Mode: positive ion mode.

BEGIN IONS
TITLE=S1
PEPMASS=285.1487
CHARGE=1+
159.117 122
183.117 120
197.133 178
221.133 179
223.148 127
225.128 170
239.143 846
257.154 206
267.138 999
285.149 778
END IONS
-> Ion formula C18H21O3+; adduct and structure open. (p = 1.00). RT 3.0 min.
Fragment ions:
  159.117: C12H15+ (loss of C6H6O3)
  183.117: C14H15+ (loss of C4H6O3)
  197.133: C15H17+ (loss of C3H4O3)
  221.133: C17H17+ (loss of CH2O2 + H2O)
  223.148: C17H19+ (loss of CH2O3)
  225.128: C16H17O+ (loss of C2H4O2)
  239.143: C17H19O+ (loss of CH2O2)
  257.154: C17H21O2+ (loss of CO)
  267.138: C18H19O2+ (loss of H2O)
  285.149: C18H21O3+ precursor

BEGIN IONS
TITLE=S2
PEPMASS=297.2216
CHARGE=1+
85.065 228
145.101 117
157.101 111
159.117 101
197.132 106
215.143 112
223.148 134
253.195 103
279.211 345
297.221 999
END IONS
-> Ion formula C21H29O+; adduct and structure open. Class: Steroids and steroid derivatives. (p = 0.99). RT 3.0 min.
Fragment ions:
  85.065: C5H9O+
  145.101: C11H13+ (loss of C10H16O)
  157.101: C12H13+ (loss of C9H16O)
  159.117: C12H15+ (loss of C9H14O)
  197.132: C15H17+ (loss of C6H12O)
  215.143: C15H19O+ (loss of C6H10)
  223.148: C17H19+ (loss of C4H10O)
  253.195: C19H25+ (loss of C2H4O)
  279.211: C21H27+ (loss of H2O)
  297.221: C21H29O+ precursor

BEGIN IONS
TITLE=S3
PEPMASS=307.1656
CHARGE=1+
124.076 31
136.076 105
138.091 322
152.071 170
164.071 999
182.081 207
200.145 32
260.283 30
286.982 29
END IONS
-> Ion formula C16H23N2O4+; adduct and structure open. (p = 0.99). RT 3.0 min.
Fragment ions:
  136.076: C8H10NO+ (loss of C8H13NO3)
  138.091: C8H12NO+ (loss of C8H11NO3)
  152.071: C8H10NO2+ (loss of C8H13NO2)
  164.071: C9H10NO2+ (loss of C7H13NO2)
  182.081: C9H12NO3+ (loss of C7H11NO)

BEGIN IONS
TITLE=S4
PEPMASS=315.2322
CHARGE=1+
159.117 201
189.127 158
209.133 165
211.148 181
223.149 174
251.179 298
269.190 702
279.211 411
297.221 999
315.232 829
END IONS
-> Ion formula C21H31O2+; adduct and structure open. (p = 1.00). RT 3.0 min.
Structure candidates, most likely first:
  Alfaxalone, CC(=O)C1CCC2C3CCC4CC(O)CCC4(C)C3C(=O)CC12C as [M+H-H2O]+ (49%)
  16-Dehydropregnenolone, CC(=O)C1=CCC2C3CC=C4CC(O)CCC4(C)C3CCC12C as [M+H]+ (10%)
  CC(=O)C1=CC(O)C2C3CCC4CC(O)CCC4(C)C3CCC12C as [M+H-H2O]+ (9%)
  CC(=O)C12OC1CC1C3CCC4CC(O)CCC4(C)C3CCC12C as [M+H-H2O]+ (7%)
  none of these (25%)
Fragment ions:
  159.117: C12H15+ (loss of C9H16O2)
  189.127: C13H17O+ (loss of C8H14O)
  211.148: C16H19+ (loss of C5H12O2)
  251.179: C19H23+ (loss of C2H8O2)
  269.190: C19H25O+ (loss of C2H6O)
  279.211: C21H27+ (loss of 2 H2O)
  297.221: C21H29O+ (loss of H2O)
  315.232: C21H31O2+ precursor

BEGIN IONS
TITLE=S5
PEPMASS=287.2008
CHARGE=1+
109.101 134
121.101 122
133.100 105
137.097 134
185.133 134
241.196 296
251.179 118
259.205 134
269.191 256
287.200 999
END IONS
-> Ion formula C19H27O2+; adduct and structure open. (p = 0.99). RT 3.1 min.
Fragment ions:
  109.101: C8H13+ (loss of C11H14O2)
  133.100: C10H13+ (loss of C9H14O2)
  137.097: C9H13O+ (loss of C10H14O)
  185.133: C14H17+ (loss of C5H10O2)
  241.196: C18H25+ (loss of CH2O2)
  251.179: C19H23+ (loss of 2 H2O)
  259.205: C18H27O+ (loss of CO)
  269.191: C19H25O+ (loss of H2O)
  287.200: C19H27O2+ precursor

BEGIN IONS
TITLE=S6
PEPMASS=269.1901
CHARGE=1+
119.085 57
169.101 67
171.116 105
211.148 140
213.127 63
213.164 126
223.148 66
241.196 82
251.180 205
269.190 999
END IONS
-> Ion formula C19H25O+; adduct and structure open. (p = 0.99). RT 3.1 min.
Structure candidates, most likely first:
  CC12C=CC=C1C1=CCC3CC(=O)CCC3(C)C1CC2 as [M+H]+ (10%)
  CC12CCC3C(=CC=C4C=CCCC43C)C1CCC2=O as [M+H]+ (6%)
  C=C1CCC2=C(CCC3C2=CCC2(C)C(=O)CCC32)C1 as [M+H]+ (5%)
  6-Dehydrotestosterone, CC12CCC(=O)C=C1C=CC1C2CCC2(C)C(O)CCC12 as [M+H-H2O]+ (4%)
  none of these (75%)
Fragment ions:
  119.085: C9H11+ (loss of C10H14O)
  169.101: C13H13+ (loss of C6H12O)
  211.148: C16H19+ (loss of C3H6O)
  213.127: C15H17O+ (loss of C4H8)
  213.164: C16H21+ (loss of C3H4O)
  223.148: C17H19+ (loss of C2H6O)
  241.196: C18H25+ (loss of CO)
  251.180: C19H23+ (loss of H2O)
  269.190: C19H25O+ precursor

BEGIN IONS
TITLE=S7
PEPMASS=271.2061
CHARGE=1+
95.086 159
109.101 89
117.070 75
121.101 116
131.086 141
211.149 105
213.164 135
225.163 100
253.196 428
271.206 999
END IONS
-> Ion formula C19H27O+; adduct and structure open. (p = 1.00). RT 3.2 min.
Fragment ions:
  95.086: C7H11+ (loss of C12H16O)
  109.101: C8H13+ (loss of C11H14O)
  117.070: C9H9+ (loss of C10H18O)
  131.086: C10H11+ (loss of C9H16O)
  211.149: C16H19+ (loss of C3H8O)
  213.164: C16H21+ (loss of C3H6O)
  225.163: C17H21+ (loss of C2H6O)
  253.196: C19H25+ (loss of H2O)
  271.206: C19H27O+ precursor

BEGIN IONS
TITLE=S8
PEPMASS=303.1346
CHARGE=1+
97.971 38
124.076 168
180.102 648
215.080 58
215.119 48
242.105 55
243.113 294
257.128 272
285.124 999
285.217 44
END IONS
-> Ion formula probably C16H19N2O4+. (p = 0.53). RT 3.3 min.
Fragment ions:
  124.076: C7H10NO+ (loss of C9H9NO3)
  180.102: C10H14NO2+ (loss of C6H5NO2)
  243.113: C14H15N2O2+ (loss of C2H4O2)
  257.128: C15H17N2O2+ (loss of CH2O2)
  285.124: C16H17N2O3+ (loss of H2O)

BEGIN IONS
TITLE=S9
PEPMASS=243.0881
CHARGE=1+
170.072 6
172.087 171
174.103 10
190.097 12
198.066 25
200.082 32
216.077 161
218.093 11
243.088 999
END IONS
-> Level 2: lumichrome | C12H10N4O2 | [M+H]+ | Cc1cc2nc3[nH]c(=O)[nH]c(=O)c3nc2cc1C. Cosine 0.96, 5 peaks. RT 3.3 min.
Fragment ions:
  172.087: C10H10N3+ (loss of C2HNO2)
  198.066: C11H8N3O+ (loss of CH3NO)
  200.082: C11H10N3O+ (loss of HNCO)
  216.077: C11H10N3O2+ (loss of HCN)
  243.088: C12H11N4O2+ precursor

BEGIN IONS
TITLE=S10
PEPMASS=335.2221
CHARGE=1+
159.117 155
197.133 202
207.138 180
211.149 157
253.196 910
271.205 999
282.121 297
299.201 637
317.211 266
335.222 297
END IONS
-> Ion formula C20H31O4+; adduct and structure open. (p = 0.99). RT 3.3 min.
Fragment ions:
  159.117: C12H15+ (loss of C8H16O4)
  207.138: C13H19O2+ (loss of C7H12O2)
  253.196: C19H25+ (loss of CH6O4)
  271.205: C19H27O+ (loss of CH2O2 + H2O)
  299.201: C20H27O2+ (loss of 2 H2O)
  317.211: C20H29O3+ (loss of H2O)
  335.222: C20H31O4+ precursor

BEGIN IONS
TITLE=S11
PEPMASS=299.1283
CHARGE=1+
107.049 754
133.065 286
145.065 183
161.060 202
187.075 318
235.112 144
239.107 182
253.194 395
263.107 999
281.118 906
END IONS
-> [M+H]+ of C18H18O4. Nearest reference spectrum Enterolactone, O=C1OCC(Cc2cccc(O)c2)C1Cc1cccc(O)c1; the fit is partial, so an isomer is as likely. Compound class: Lignans, neolignans and related compounds > Furanoid lignans. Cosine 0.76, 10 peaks. RT 3.3 min.
Fragment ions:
  107.049: C7H7O+ (loss of C11H12O3)
  133.065: C9H9O+ (loss of C9H10O3)
  145.065: C10H9O+ (loss of C8H10O3)
  161.060: C10H9O2+ (loss of C8H10O2)
  187.075: C12H11O2+ (loss of C6H8O2)
  235.112: C17H15O+ (loss of CH2O2 + H2O)
  239.107: C16H15O2+ (loss of C2H4O2)
  263.107: C18H15O2+ (loss of 2 H2O)
  281.118: C18H17O3+ (loss of H2O)

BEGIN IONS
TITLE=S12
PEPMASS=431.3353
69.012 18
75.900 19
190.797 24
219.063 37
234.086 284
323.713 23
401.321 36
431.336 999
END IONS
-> No confident match or formula. RT 3.3 min.

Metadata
Source given for the study: environmental samples
Instrument: Q Exactive
Run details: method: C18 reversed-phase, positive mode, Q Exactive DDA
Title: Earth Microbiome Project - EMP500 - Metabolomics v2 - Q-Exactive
